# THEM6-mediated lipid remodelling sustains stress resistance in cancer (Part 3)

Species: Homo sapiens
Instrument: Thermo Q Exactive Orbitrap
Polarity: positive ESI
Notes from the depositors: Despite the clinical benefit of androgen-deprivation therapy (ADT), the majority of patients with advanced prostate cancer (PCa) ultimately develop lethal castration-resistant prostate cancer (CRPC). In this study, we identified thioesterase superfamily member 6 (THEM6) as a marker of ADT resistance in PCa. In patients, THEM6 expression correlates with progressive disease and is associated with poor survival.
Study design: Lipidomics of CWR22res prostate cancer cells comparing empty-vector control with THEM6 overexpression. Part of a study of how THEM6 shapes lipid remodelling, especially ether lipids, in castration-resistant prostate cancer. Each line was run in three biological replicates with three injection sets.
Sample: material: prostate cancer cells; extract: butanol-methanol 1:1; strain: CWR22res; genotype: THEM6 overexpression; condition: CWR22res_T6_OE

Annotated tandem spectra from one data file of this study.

{"Id": "F1", "RetentionTimeS": 641, "PrecursorMz": 774.6356, "PrecursorCharge": "1+", "mass": [184.0728, 774.6359], "height": [100, 6], "annotation": ["C5H15NO4P+", "C44H89NO7P+ (precursor)"]}
ID: Lipid PC O-36:1 (C44H88NO7P, [M+H]+); chains and positions are not fixed. (p = 0.99)

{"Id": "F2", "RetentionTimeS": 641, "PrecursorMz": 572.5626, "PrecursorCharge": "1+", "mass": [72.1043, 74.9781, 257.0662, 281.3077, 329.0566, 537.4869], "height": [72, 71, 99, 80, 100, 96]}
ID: Unknown.

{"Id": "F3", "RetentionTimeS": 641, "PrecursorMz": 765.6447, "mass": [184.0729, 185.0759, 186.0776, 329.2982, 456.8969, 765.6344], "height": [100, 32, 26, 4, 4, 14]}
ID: No confident match or formula.

{"Id": "F4", "RetentionTimeS": 642, "PrecursorMz": 788.6146, "PrecursorCharge": "1+", "mass": [184.0728], "height": [100], "annotation": ["C5H15NO4P+"]}
ID: Lipid PC 36:1 (C44H86NO8P, [M+H]+); chains and positions are not fixed. (p = 0.95)

{"Id": "F5", "RetentionTimeS": 642, "PrecursorMz": 772.6199, "PrecursorCharge": "1+", "mass": [184.0727, 631.5602, 772.6146], "height": [100, 7, 5], "annotation": ["C5H15NO4P+", "", "C44H87NO7P+ (precursor)"]}
ID: [M+H]+ of PC O-36:2, C44H86NO7P (rule-based lipid annotation). Only the total of carbons and double bonds is known.

{"Id": "F6", "RetentionTimeS": 644, "PrecursorMz": 780.5895, "PrecursorCharge": "1+", "mass": [57.0698, 81.0701, 95.0852, 100.9007, 119.0850, 121.1012, 131.0848, 133.1006, 142.8957, 203.1789, 250.8021, 335.3278, 338.7903, 361.2722, 420.3228, 564.0909, 639.5639], "height": [6, 7, 7, 6, 8, 10, 7, 7, 7, 8, 7, 10, 8, 100, 48, 8, 9], "annotation": ["C4H9+", "C6H9+", "C7H11+", "", "C9H11+", "C9H13+", "C10H11+", "C10H13+", "", "C15H23+", "", "", "", "C23H37O3+", "", "", ""]}
ID: Likely formula C45H82NO7P ([M+H]+, ion C45H83NO7P+). Class: Glycerophospholipids. (p = 0.94)

{"Id": "F7", "RetentionTimeS": 645, "PrecursorMz": 748.6220, "PrecursorCharge": "1+", "mass": [184.0728, 748.6188], "height": [100, 7], "annotation": ["C5H15NO4P+", "C42H87NO7P+ (precursor)"]}
ID: Lipid PC O-34:0 (C42H86NO7P, [M+H]+); chains and positions are not fixed. (p = 1.00)

{"Id": "F8", "RetentionTimeS": 645, "PrecursorMz": 720.5898, "PrecursorCharge": "1+", "mass": [78.9307, 82.9049, 95.0347, 102.0905, 112.0713, 184.0728, 256.8963, 275.1717, 406.7654, 605.5498], "height": [6, 8, 8, 7, 8, 100, 9, 7, 8, 53], "annotation": ["", "", "", "C5H12NO+", "", "C5H15NO4P+", "", "", "", "C39H73O4+"]}
ID: Lipid: PC O-32:0 (C40H82NO7P, [M+H]+). Sum composition; the individual chains are not resolved.

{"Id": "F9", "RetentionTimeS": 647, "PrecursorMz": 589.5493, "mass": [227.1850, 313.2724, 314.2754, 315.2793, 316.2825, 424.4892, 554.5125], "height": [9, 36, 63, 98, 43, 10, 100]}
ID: No confident match or formula.

{"Id": "F10", "RetentionTimeS": 648, "PrecursorMz": 876.6833, "PrecursorCharge": "1+", "mass": [180.8813, 184.0729, 266.8587, 333.2256, 409.9028, 541.6105, 570.8119, 782.2247], "height": [7, 100, 7, 8, 8, 8, 9, 8], "annotation": ["", "C5H15NO4P+", "", "", "", "", "", ""]}
ID: [M+H]+ of PC O-44:6, C52H94NO7P (rule-based lipid annotation).

{"Id": "F11", "RetentionTimeS": 650, "PrecursorMz": 800.6537, "PrecursorCharge": "1+", "mass": [184.0728, 264.2676, 602.5851, 620.5953, 800.6501], "height": [100, 14, 12, 6, 6], "annotation": ["C5H15NO4P+", "C18H34N+", "C40H76NO2+", "C40H78NO3+", "C46H91NO7P+ (precursor)"]}
ID: ether phosphatidylcholine; PC O-38:2; C46H90NO7P; [M+H]+.

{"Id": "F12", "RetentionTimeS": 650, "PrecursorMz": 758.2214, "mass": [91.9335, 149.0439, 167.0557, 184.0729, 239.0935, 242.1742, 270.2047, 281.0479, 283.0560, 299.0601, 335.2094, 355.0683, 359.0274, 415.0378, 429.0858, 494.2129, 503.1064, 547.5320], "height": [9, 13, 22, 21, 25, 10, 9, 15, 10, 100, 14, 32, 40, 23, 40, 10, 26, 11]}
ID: Unknown.

{"Id": "F13", "RetentionTimeS": 651, "PrecursorMz": 824.6506, "PrecursorCharge": "1+", "mass": [184.0729, 191.0428, 215.2142, 246.9068, 256.0118, 257.7856, 277.8400, 278.9727, 327.8508, 585.4879, 824.6443], "height": [100, 9, 10, 10, 10, 10, 9, 9, 10, 10, 28], "annotation": ["C5H15NO4P+", "", "", "", "", "", "", "", "", "C38H65O4+", "C48H91NO7P+ (precursor)"]}
ID: Lipid: PC O-40:4 (C48H90NO7P, [M+H]+). Sum composition; the individual chains are not resolved.

{"Id": "F14", "RetentionTimeS": 653, "PrecursorMz": 756.5902, "PrecursorCharge": "1+", "mass": [54.0019, 56.0610, 105.9229, 110.0645, 121.1006, 296.7535, 310.7152, 337.2717, 365.3043, 392.2918, 446.4496, 511.9584], "height": [11, 15, 15, 13, 13, 12, 16, 39, 100, 29, 69, 15], "annotation": ["", "", "", "", "C9H13+", "", "", "C21H37O3+", "C23H41O3+", "", "", ""]}
ID: Ion formula C43H83NO7P+; adduct and structure open. Class: Glycerophospholipids. (p = 1.00)

{"Id": "F15", "RetentionTimeS": 653, "PrecursorMz": 760.5849, "PrecursorCharge": "1+", "mass": [70.0368, 184.0728, 276.1905, 291.7373, 446.0549, 463.4371, 514.7100, 728.2503], "height": [4, 100, 6, 5, 6, 6, 6, 5], "annotation": ["", "C5H15NO4P+", "", "", "", "", "", ""]}
ID: Lipid: PC 34:1 (C42H82NO8P, [M+H]+). Only the total of carbons and double bonds is known.

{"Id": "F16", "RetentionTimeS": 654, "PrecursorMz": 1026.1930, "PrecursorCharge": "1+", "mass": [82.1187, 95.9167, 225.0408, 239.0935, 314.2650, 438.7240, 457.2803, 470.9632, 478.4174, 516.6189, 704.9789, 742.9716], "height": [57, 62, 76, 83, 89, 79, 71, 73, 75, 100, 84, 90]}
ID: No confident match or formula.

{"Id": "F17", "RetentionTimeS": 655, "PrecursorMz": 748.6212, "PrecursorCharge": "1+", "mass": [184.0728, 748.6248], "height": [100, 5], "annotation": ["C5H15NO4P+", "C42H87NO7P+ (precursor)"]}
ID: Level 3: PC O-34:0 | C42H86NO7P | [M+H]+. Only the total of carbons and double bonds is known.

{"Id": "F18", "RetentionTimeS": 655, "PrecursorMz": 586.5407, "PrecursorCharge": "1+", "mass": [239.2345, 313.2726, 551.5026], "height": [5, 100, 56], "annotation": ["", "C19H37O3+", "C35H67O4+ (loss of H2O + NH3)"]}
ID: diacylglycerol; DG 16:0_16:0; C35H68O5; [M+NH4]+. The spectrum gives chain length, not branching or attachment site.

{"Id": "F19", "RetentionTimeS": 657, "PrecursorMz": 852.6832, "PrecursorCharge": "1+", "mass": [85.0843, 182.0706, 184.0728, 340.0739, 402.2615, 567.6956, 847.0644, 852.6787], "height": [6, 6, 100, 6, 6, 8, 9, 11], "annotation": ["", "", "C5H15NO4P+", "", "", "", "", "C50H95NO7P+ (precursor)"]}
ID: [M+H]+ of PC O-42:4, C50H94NO7P (rule-based lipid annotation). Only the total of carbons and double bonds is known.

{"Id": "F20", "RetentionTimeS": 657, "PrecursorMz": 872.6370, "PrecursorCharge": "1+", "mass": [190.2416, 220.1529, 349.3474, 382.8637, 633.5761, 687.6278, 715.2192], "height": [9, 13, 11, 18, 23, 100, 13], "annotation": ["", "C10H22NO4+", "", "", "", "C45H83O4+", ""]}
ID: PS 42:2, C48H90NO10P, [M+H]+; phosphatidylserine by its class-specific fragments.
